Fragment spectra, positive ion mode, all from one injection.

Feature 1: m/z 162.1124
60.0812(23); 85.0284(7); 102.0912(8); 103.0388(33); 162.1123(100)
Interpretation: Ion formula C7H16NO3+; adduct and structure open. (p = 1.00). RT = 0.3 min.
Assigned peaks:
- 60.0812 C3H10N+
- 85.0284 C4H5O2+ (C3H11NO lost)
- 102.0912 C5H12NO+ (C2H4O2 lost)
- 103.0388 C4H7O3+ (C3H9N lost)
- 162.1123 C7H16NO3+ (precursor)

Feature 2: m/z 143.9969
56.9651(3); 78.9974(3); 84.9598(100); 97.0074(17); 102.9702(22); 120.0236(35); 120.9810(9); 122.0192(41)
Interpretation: No annotation. RT = 1.2 min

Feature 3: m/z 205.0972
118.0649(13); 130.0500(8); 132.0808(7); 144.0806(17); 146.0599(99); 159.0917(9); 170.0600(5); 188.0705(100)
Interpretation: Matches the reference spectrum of Tryptophan. Formula C11H12N2O2, ion [M+H]+, structure NC(Cc1c[nH]c2ccccc12)C(=O)O. The isomer O=C(O)CNCc1c[nH]c2ccccc12 fits about as well. Belongs to Indoles and derivatives. RT = 0.8 min.
Assigned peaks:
- 118.0649 C8H8N+ (C3H5NO2 lost)
- 132.0808 C9H10N+ (C2H3NO2 lost)
- 144.0806 C10H10N+ (CH3NO2 lost)
- 146.0599 C9H8NO+ (C2H5NO lost)
- 159.0917 C10H11N2+ (CH2O2 lost)
- 170.0600 C11H8NO+ (H2O + NH3 lost)
- 188.0705 C11H10NO2+ (NH3 lost)

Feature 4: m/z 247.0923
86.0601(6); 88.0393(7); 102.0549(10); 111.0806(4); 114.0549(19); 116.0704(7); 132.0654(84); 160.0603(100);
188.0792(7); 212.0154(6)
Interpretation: Ion formula C9H15N2O6+; adduct and structure open. Class: Carboxylic acids and derivatives. (p = 1.00). RT = 0.9 min.
Candidates, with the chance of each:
- O=C(O)CN(CO)CCN(CC(=O)O)CC(=O)O as [M+H-H2O]+ 0.17
- C=[N+](CCN(CC(=O)O)CC(=O)O)CC(=O)O as [M]+ 0.06
- not listed 0.77
Assigned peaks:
- 86.0601 C4H8NO+
- 88.0393 C3H6NO2+
- 102.0549 C4H8NO2+
- 111.0806 C7H11O+
- 114.0549 C5H8NO2+
- 116.0704 C5H10NO2+
- 132.0654 C5H10NO3+
- 160.0603 C6H10NO4+ (C3H5NO2 lost)

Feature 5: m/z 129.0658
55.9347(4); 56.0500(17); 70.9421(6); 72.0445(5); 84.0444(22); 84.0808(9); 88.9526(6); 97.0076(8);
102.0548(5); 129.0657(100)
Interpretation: Ion formula C5H9N2O2+; adduct and structure open. Class: Carboxylic acids and derivatives. (p = 1.00). RT = 0.6 min.
Assigned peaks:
- 56.0500 C3H6N+ (C2H3NO2 lost)
- 72.0445 C3H6NO+ (C2H3NO lost)
- 84.0444 C4H6NO+ (CH3NO lost)
- 102.0548 C4H8NO2+ (HCN lost)
- 129.0657 C5H9N2O2+ (precursor)

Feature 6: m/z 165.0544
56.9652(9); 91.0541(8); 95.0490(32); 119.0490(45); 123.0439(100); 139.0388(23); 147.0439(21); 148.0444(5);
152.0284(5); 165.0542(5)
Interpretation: Ion formula C9H9O3+; adduct and structure open. (p = 1.00). RT = 0.4 min.
Assigned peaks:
- 91.0541 C7H7+ (C2H2O3 lost)
- 95.0490 C6H7O+ (C3H2O2 lost)
- 119.0490 C8H7O+ (CH2O2 lost)
- 123.0439 C7H7O2+ (C2H2O lost)
- 139.0388 C7H7O3+ (C2H2 lost)
- 147.0439 C9H7O2+ (H2O lost)
- 165.0542 C9H9O3+ (precursor)

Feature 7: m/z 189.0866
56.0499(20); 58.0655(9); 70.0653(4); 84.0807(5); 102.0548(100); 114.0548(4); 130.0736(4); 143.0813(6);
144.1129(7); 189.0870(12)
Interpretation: Ion formula C7H13N2O4+; adduct and structure open. Class: Carboxylic acids and derivatives. May be an in-source fragment. (p = 1.00). RT = 0.4 min.
Assigned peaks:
- 56.0499 C3H6N+
- 58.0655 C3H8N+
- 70.0653 C4H8N+
- 84.0807 C5H10N+
- 102.0548 C4H8NO2+ (C3H5NO2 lost)
- 143.0813 C6H11N2O2+ (CH2O2 lost)
- 189.0870 C7H13N2O4+ (precursor)

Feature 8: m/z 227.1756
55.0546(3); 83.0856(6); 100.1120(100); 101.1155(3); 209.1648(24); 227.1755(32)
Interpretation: Ion formula C12H23N2O2+; adduct and structure open. (p = 1.00). RT = 1.2 min.
Assigned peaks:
- 83.0856 C6H11+
- 100.1120 C6H14N+
- 209.1648 C12H21N2O+ (H2O lost)
- 227.1755 C12H23N2O2+ (precursor)

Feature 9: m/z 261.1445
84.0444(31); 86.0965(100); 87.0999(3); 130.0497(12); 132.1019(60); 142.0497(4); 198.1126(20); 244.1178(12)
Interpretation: [M+H]+ of gamma-Glutamylleucine (C11H20N2O5); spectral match. CC(C)CC(N=C(O)CCC(N)C(=O)O)C(=O)O Regioisomers cannot be ruled out by MS2. Class: Carboxylic acids and derivatives. RT = 1.0 min.
Assigned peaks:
- 84.0444 C4H6NO+
- 86.0965 C5H12N+
- 130.0497 C5H8NO3+
- 132.1019 C6H14NO2+
- 142.0497 C6H8NO3+
- 198.1126 C10H16NO3+ (CH5NO2 lost)
- 244.1178 C11H18NO5+ (NH3 lost)

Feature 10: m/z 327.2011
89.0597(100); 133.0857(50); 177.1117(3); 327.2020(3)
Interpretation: Best structure, with high confidence: heptaethylene glycol, OCCOCCOCCOCCOCCOCCOCCO (C14H30O8, [M+H]+). Class: Organooxygen compounds. (p = 0.97). RT = 2.2 min.
Candidates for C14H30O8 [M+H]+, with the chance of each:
- heptaethylene glycol, OCCOCCOCCOCCOCCOCCOCCO 0.97
- not listed 0.03
Assigned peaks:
- 89.0597 C4H9O2+
- 133.0857 C6H13O3+
- 327.2020 C14H31O8+ (precursor)

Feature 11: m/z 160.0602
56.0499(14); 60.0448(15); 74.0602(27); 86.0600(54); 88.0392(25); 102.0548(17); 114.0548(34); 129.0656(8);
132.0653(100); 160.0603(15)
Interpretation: Ion formula C6H10NO4+; adduct and structure open. Class: Carboxylic acids and derivatives. May be an in-source fragment. (p = 1.00). RT = 0.3 min.
Assigned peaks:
- 56.0499 C3H6N+
- 60.0448 C2H6NO+
- 74.0602 C3H8NO+ (C3H2O3 lost)
- 86.0600 C4H8NO+ (C2H2O3 lost)
- 88.0392 C3H6NO2+ (C3H4O2 lost)
- 102.0548 C4H8NO2+ (C2H2O2 lost)
- 114.0548 C5H8NO2+ (CH2O2 lost)
- 132.0653 C5H10NO3+ (CO lost)
- 160.0603 C6H10NO4+ (precursor)

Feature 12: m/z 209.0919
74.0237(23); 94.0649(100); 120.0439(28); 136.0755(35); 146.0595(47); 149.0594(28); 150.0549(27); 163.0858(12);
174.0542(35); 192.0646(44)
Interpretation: Level 2: Kynurenine | C10H12N2O3 | [M+H]+ | Nc1ccccc1C(=O)CC(N)C(=O)O Regioisomers cannot be ruled out by MS2. Belongs to Organic oxygen compounds > Organooxygen compounds. RT = 0.5 min.
Assigned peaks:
- 74.0237 C2H4NO2+
- 94.0649 C6H8N+
- 120.0439 C7H6NO+ (C3H7NO2 lost)
- 136.0755 C8H10NO+ (C2H3NO2 lost)
- 146.0595 C9H8NO+ (CH5NO2 lost)
- 150.0549 C8H8NO2+ (C2H5NO lost)
- 163.0858 C9H11N2O+ (CH2O2 lost)
- 174.0542 C10H8NO2+ (H2O + NH3 lost)
- 192.0646 C10H10NO3+ (NH3 lost)

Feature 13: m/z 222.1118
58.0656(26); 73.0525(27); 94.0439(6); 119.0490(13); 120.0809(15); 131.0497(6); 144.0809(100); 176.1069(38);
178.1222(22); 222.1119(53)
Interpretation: Ion formula C12H16NO3+; adduct and structure open. Class: Carboxylic acids and derivatives. (p = 1.00). RT = 0.7 min.
Candidates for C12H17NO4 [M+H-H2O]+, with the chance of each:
- CC(NC(Cc1ccccc1)C(=O)O)C(O)O 0.18
- not listed 0.82
Assigned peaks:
- 58.0656 C3H8N+
- 119.0490 C8H7O+
- 120.0809 C8H10N+
- 131.0497 C9H7O+ (C3H9NO2 lost)
- 144.0809 C10H10N+ (C2H6O3 lost)
- 176.1069 C11H14NO+ (CH2O2 lost)
- 178.1222 C11H16NO+ (CO2 lost)
- 222.1119 C12H16NO3+ (precursor)

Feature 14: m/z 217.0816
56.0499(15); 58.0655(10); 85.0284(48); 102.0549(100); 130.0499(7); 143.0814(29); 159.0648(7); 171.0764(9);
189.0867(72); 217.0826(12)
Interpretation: C8H13N2O5+; most likely C8H12N2O5 as [M+H]+. No structure assigned. Class: Carboxylic acids and derivatives. (p = 0.78). RT = 0.4 min.
Candidates, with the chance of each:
- 2-[4-(carboxymethyl)-3-oxopiperazin-1-yl]acetic acid, O=C(O)CN1CCN(CC(=O)O)C(=O)C1 as [M+H]+ 0.29
- Ethylenediaminetriacetic acid, O=C(O)CNCCN(CC(=O)O)CC(=O)O as [M+H-H2O]+ 0.18
- not listed 0.53
Assigned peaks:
- 56.0499 C3H6N+
- 58.0655 C3H8N+
- 85.0284 C4H5O2+
- 102.0549 C4H8NO2+
- 130.0499 C5H8NO3+ (C3H5NO2 lost)
- 143.0814 C6H11N2O2+ (C2H2O3 lost)
- 159.0648 C7H11O4+ (CH2N2O lost)
- 171.0764 C7H11N2O3+ (CH2O2 lost)
- 189.0867 C7H13N2O4+ (CO lost)
- 217.0826 C8H13N2O5+ (precursor)

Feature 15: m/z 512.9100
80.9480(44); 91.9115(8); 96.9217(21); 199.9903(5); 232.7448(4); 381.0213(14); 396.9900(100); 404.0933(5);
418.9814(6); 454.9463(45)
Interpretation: Not annotated. RT = 0.3 min

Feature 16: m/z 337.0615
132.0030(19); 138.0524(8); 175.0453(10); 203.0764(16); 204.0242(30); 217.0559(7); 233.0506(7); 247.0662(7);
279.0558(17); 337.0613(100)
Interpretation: No annotation. RT = 0.3 min

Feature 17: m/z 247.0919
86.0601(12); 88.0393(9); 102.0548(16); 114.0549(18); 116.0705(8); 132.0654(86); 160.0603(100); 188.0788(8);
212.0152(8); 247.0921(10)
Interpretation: Ion formula C9H15N2O6+; adduct and structure open. Class: Carboxylic acids and derivatives. (p = 1.00). RT = 0.4 min.
Candidates, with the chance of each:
- O=C(O)CN(CO)CCN(CC(=O)O)CC(=O)O as [M+H-H2O]+ 0.17
- C=[N+](CCN(CC(=O)O)CC(=O)O)CC(=O)O as [M]+ 0.06
- not listed 0.77
Assigned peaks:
- 86.0601 C4H8NO+
- 88.0393 C3H6NO2+
- 102.0548 C4H8NO2+
- 114.0549 C5H8NO2+
- 116.0705 C5H10NO2+
- 132.0654 C5H10NO3+
- 160.0603 C6H10NO4+ (C3H5NO2 lost)
- 247.0921 C9H15N2O6+ (precursor)

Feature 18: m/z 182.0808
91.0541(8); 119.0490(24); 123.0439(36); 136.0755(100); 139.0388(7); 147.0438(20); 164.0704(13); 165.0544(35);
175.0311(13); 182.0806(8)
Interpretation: Tyrosine, C9H11NO3, [M+H]+, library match (level 2). SMILES NC(Cc1ccc(O)cc1)C(=O)O No standard was run, so an isomer is possible. Compound class: Organic acids and derivatives / Carboxylic acids and derivatives. RT = 0.4 min.
Assigned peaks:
- 91.0541 C7H7+ (C2H5NO3 lost)
- 119.0490 C8H7O+ (CH5NO2 lost)
- 123.0439 C7H7O2+ (C2H5NO lost)
- 136.0755 C8H10NO+ (CH2O2 lost)
- 147.0438 C9H7O2+ (H2O + NH3 lost)
- 165.0544 C9H9O3+ (NH3 lost)
- 182.0806 C9H12NO3+ (precursor)

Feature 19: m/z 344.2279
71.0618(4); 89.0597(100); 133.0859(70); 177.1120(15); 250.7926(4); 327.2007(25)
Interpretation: Best structure, with high confidence: heptaethylene glycol, OCCOCCOCCOCCOCCOCCOCCO (C14H30O8, [M+NH4]+). Class: Organooxygen compounds. (p = 0.96). RT = 2.2 min.
Candidates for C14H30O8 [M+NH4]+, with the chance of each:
- heptaethylene glycol, OCCOCCOCCOCCOCCOCCOCCO 0.96
- not listed 0.04
Assigned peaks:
- 89.0597 C4H9O2+
- 133.0859 C6H13O3+
- 177.1120 C8H17O4+
- 327.2007 C14H31O8+ (NH3 lost)

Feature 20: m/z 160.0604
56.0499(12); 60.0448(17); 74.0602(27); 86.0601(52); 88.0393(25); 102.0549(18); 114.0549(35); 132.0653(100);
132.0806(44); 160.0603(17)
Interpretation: Ion formula C6H10NO4+; adduct and structure open. Class: Carboxylic acids and derivatives. May be an in-source fragment. (p = 0.99). RT = 0.9 min.
Assigned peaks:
- 56.0499 C3H6N+
- 60.0448 C2H6NO+
- 74.0602 C3H8NO+ (C3H2O3 lost)
- 86.0601 C4H8NO+ (C2H2O3 lost)
- 88.0393 C3H6NO2+ (C3H4O2 lost)
- 102.0549 C4H8NO2+ (C2H2O2 lost)
- 114.0549 C5H8NO2+ (CH2O2 lost)
- 132.0653 C5H10NO3+ (CO lost)
- 160.0603 C6H10NO4+ (precursor)

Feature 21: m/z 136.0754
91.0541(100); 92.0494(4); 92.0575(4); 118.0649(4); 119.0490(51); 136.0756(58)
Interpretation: Ion formula C8H10NO+; adduct and structure open. May be an in-source fragment. (p = 1.00). RT = 0.4 min.
Assigned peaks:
- 91.0541 C7H7+ (CH3NO lost)
- 92.0494 C6H6N+ (C2H4O lost)
- 118.0649 C8H8N+ (H2O lost)
- 119.0490 C8H7O+ (NH3 lost)
- 136.0756 C8H10NO+ (precursor)

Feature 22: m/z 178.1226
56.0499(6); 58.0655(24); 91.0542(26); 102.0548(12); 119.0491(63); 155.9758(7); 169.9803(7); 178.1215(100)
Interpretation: Ion formula C11H16NO+; adduct and structure open. (p = 1.00). RT = 1.9 min.
Candidates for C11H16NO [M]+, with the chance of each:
- (3-formylphenyl)methyl-trimethylazanium, C[N+](C)(C)Cc1cccc(C=O)c1 0.34
- (2-formylphenyl)methyl-trimethylazanium, C[N+](C)(C)Cc1ccccc1C=O 0.27
- trimethyl(phenacyl)azanium, C[N+](C)(C)CC(=O)c1ccccc1 0.16
- (4-formylphenyl)methyl-trimethylazanium, C[N+](C)(C)Cc1ccc(C=O)cc1 0.04
- not listed 0.19
Assigned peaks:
- 56.0499 C3H6N+
- 58.0655 C3H8N+
- 91.0542 C7H7+ (C4H9NO lost)
- 119.0491 C8H7O+ (C3H9N lost)
- 178.1215 C11H16NO+ (precursor)

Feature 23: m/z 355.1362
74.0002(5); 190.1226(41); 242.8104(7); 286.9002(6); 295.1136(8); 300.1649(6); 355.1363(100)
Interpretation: No annotation. RT = 2.3 min

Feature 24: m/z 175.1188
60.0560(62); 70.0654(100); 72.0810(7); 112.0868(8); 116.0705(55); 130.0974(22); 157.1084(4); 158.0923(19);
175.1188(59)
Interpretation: [M+H]+, C6H14N4O2, N=C(N)NCCCC(N)C(=O)O, Arginine [level 2]. Class: Carboxylic acids and derivatives. RT = 0.3 min.
Assigned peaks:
- 70.0654 C4H8N+
- 72.0810 C4H10N+
- 112.0868 C5H10N3+ (CH5NO2 lost)
- 116.0705 C5H10NO2+ (CH5N3 lost)
- 130.0974 C5H12N3O+ (CH3NO lost)
- 157.1084 C6H13N4O+ (H2O lost)
- 158.0923 C6H12N3O2+ (NH3 lost)
- 175.1188 C6H15N4O2+ (precursor)

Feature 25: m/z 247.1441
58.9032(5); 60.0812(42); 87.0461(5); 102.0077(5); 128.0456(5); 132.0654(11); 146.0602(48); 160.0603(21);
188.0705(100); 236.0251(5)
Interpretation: Ion formula C14H19N2O2+; adduct and structure open. Class: Carboxylic acids and derivatives. (p = 1.00). RT = 1.3 min.
Assigned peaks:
- 60.0812 C3H10N+
- 146.0602 C9H8NO+
- 188.0705 C11H10NO2+ (C3H9N lost)

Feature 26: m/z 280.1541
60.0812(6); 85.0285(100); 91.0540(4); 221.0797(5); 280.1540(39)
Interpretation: Ion formula C15H22NO4+; adduct and structure open. Class: Fatty Acyls. (p = 1.00). RT = 2.3 min.
Assigned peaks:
- 60.0812 C3H10N+
- 85.0285 C4H5O2+
- 221.0797 C12H13O4+ (C3H9N lost)
- 280.1540 C15H22NO4+ (precursor)

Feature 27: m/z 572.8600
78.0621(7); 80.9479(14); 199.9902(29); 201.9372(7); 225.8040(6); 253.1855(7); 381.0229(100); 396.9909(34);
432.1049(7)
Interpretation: Not annotated. RT = 0.3 min

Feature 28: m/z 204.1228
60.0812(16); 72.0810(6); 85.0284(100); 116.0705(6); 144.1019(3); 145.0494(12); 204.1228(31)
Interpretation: [M]+ of Acetylcarnitine (C9H18NO4); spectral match. C(=O)(O)CC(C[N+](C)(C)C)OC(C)=O. Compound class: Lipids and lipid-like molecules > Fatty Acyls. RT = 0.4 min.
Assigned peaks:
- 60.0812 C3H10N+ protonated trimethylamine
- 85.0284 C4H5O2+ acylcarnitine marker
- 144.1019 C7H14NO2+ (C2H4O2 lost)
- 145.0494 C6H9O4+ (C3H9N lost)
- 204.1228 C9H18NO4+ (precursor)

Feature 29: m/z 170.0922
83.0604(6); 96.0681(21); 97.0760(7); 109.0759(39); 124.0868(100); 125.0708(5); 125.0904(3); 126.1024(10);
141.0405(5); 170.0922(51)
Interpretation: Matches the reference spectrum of 3-methylhistidine. Formula C7H11N3O2, ion [M+H]+, structure n1(C)cncc1CC(N)C(=O)O. The spectrum does not separate it from 1-Methyl-L-histidine (Cn1cnc(CC(N)C(=O)O)c1). (Organic acids and derivatives > Carboxylic acids and derivatives). RT = 0.3 min.
Assigned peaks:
- 83.0604 C4H7N2+ (C3H5NO2 lost)
- 97.0760 C5H9N2+ (C2H3NO2 lost)
- 109.0759 C6H9N2+ (CH3NO2 lost)
- 124.0868 C6H10N3+ (CH2O2 lost)
- 125.0708 C6H9N2O+ (CH3NO lost)
- 126.1024 C6H12N3+ (CO2 lost)
- 170.0922 C7H12N3O2+ (precursor)

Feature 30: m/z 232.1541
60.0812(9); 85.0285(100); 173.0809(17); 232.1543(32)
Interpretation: CAR 4:0, C11H21NO4, [M+H]+; acylcarnitine by its class-specific fragments. The spectrum gives chain length, not branching or attachment site. RT = 0.6 min.
Assigned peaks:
- 60.0812 C3H10N+
- 85.0285 C4H5O2+
- 173.0809 C8H13O4+ (C3H9N lost)
- 232.1543 C11H22NO4+ (precursor)

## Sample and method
Source: Homo sapiens
MS platform: Q Exactive
Study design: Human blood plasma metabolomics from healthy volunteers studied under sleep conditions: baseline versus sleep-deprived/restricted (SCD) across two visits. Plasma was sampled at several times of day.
Extract: methanol-water (4:1)
Clinical group: sleep deprivation
Method: C18 positive mode Q Exactive
Material: blood plasma
Sampling clock time: 17:20
Time: Visit2
Title: ONR Primary - Human-Plasma
Repository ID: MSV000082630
